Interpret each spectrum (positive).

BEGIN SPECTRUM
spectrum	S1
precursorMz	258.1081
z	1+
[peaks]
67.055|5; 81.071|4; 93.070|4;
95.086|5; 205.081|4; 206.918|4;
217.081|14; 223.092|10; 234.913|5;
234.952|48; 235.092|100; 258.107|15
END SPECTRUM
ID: Unknown. Elutes at 4.1 min.

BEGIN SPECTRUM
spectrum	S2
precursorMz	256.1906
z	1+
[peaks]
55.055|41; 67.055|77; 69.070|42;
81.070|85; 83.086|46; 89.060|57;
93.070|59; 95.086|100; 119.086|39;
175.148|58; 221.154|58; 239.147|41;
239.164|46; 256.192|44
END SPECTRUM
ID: Ion formula C14H26NO3+; adduct and structure open. (p = 1.00). Elutes at 4.5 min.
Fragment ions: m/z 55.055 C4H7+; m/z 67.055 C5H7+; m/z 69.070 C5H9+; m/z 81.070 C6H9+; m/z 83.086 C6H11+; m/z 93.070 C7H9+; m/z 95.086 C7H11+; m/z 119.086 C9H11+; m/z 175.148 C13H19+ (CH7NO3 lost); m/z 221.154 C14H21O2+ (H2O + NH3 lost); m/z 239.164 C14H23O3+ (NH3 lost); m/z 256.192 C14H26NO3+ (precursor)

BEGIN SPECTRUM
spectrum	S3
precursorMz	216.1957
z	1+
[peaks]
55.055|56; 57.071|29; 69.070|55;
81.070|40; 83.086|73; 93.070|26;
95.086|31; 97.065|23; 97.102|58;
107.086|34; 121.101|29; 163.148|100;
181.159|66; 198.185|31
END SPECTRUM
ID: Ion formula C12H26NO2+; adduct and structure open. Class: Fatty Acyls. (p = 1.00). Elutes at 4.6 min.
Fragment ions: m/z 55.055 C4H7+; m/z 57.071 C4H9+; m/z 69.070 C5H9+; m/z 81.070 C6H9+; m/z 83.086 C6H11+; m/z 93.070 C7H9+; m/z 95.086 C7H11+; m/z 97.065 C6H9O+; m/z 97.102 C7H13+; m/z 107.086 C8H11+; m/z 121.101 C9H13+ (C3H13NO2 lost); m/z 163.148 C12H19+ (2 H2O + NH3 lost); m/z 181.159 C12H21O+ (H2O + NH3 lost); m/z 198.185 C12H24NO+ (H2O lost)

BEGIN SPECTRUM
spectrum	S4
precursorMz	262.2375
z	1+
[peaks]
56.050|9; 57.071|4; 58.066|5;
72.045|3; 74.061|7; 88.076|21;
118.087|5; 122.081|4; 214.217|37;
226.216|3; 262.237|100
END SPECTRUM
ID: Ion formula C14H32NO3+; adduct and structure open. (p = 0.98). Elutes at 4.7 min.
Fragment ions: m/z 56.050 C3H6N+; m/z 57.071 C4H9+; m/z 58.066 C3H8N+; m/z 72.045 C3H6NO+; m/z 74.061 C3H8NO+; m/z 88.076 C4H10NO+; m/z 118.087 C5H12NO2+; m/z 122.081 C4H12NO3+; m/z 214.217 C13H28NO+ (CH4O2 lost); m/z 262.237 C14H32NO3+ (precursor)

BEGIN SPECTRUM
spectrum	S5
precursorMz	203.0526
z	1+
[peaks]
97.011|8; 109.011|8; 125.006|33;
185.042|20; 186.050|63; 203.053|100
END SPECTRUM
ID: C12H10OS, seen as [M+H]+. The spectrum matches Diphenylsulfoxide, O=S(c1ccccc1)c1ccccc1 (MSI level 2). No standard was run, so an isomer is possible. (Benzenoids / Benzene and substituted derivatives). Elutes at 4.7 min.
Fragment ions: m/z 97.011 C5H5S+; m/z 109.011 C6H5S+ (C6H6O lost); m/z 125.006 C6H5OS+ (piece *S(=O)c1ccccc1); m/z 185.042 C12H9S+ (H2O lost); m/z 186.050 C12H10S+•; m/z 203.053 C12H11OS+ (precursor)

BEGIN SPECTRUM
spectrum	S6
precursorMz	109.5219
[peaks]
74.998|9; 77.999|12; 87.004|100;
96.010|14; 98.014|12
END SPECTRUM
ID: Unassigned. Elutes at 4.8 min.

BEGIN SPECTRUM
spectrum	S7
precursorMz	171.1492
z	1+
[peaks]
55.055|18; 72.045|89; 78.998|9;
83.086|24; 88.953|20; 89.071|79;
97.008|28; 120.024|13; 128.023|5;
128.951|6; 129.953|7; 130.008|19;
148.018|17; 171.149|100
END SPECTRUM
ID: Likely formula C9H18N2O ([M+H]+, ion C9H19N2O+). (p = 0.91). Elutes at 4.8 min.
Fragment ions: m/z 55.055 C4H7+; m/z 72.045 C3H6NO+ (C6H13N lost); m/z 83.086 C6H11+ (C3H8N2O lost); m/z 89.071 C3H9N2O+ (C6H10 lost); m/z 171.149 C9H19N2O+ (precursor)
Ranked candidates for C9H18N2O [M+H]+: 3-Cyclohexyl-1,1-dimethylurea, CN(C)C(=O)NC1CCCCC1 28%; something else 72%

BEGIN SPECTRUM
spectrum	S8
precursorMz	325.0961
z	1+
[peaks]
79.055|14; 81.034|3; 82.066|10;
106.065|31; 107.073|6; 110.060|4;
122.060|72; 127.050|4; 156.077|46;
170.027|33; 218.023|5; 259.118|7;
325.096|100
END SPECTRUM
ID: Likely formula C13H16N4O4S ([M+H]+, ion C13H17N4O4S+). Class: Benzene and substituted derivatives. (p = 0.99). Elutes at 4.8 min.
Fragment ions: m/z 79.055 C6H7+; m/z 81.034 C5H5O+; m/z 82.066 C5H8N+; m/z 106.065 C7H8N+; m/z 110.060 C6H8NO+; m/z 122.060 C7H8NO+; m/z 127.050 C5H7N2O2+; m/z 156.077 C6H10N3O2+; m/z 170.027 C7H8NO2S+; m/z 218.023 C6H8N3O4S+; m/z 325.096 C13H17N4O4S+ (precursor)
Ranked candidates for C13H16N4O4S [M+H]+: CNc1ccc(S(=O)(=O)Nc2cc(OC)nc(OC)n2)cc1 (in silico) 15%; something else 85%

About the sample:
Acquired on: Q Exactive
Study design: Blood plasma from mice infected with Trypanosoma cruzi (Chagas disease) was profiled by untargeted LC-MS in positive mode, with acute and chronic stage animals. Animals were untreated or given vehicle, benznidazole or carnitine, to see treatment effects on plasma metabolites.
Run type: pooled QC
Method: polar C18, positive mode, Q Exactive
Dataset: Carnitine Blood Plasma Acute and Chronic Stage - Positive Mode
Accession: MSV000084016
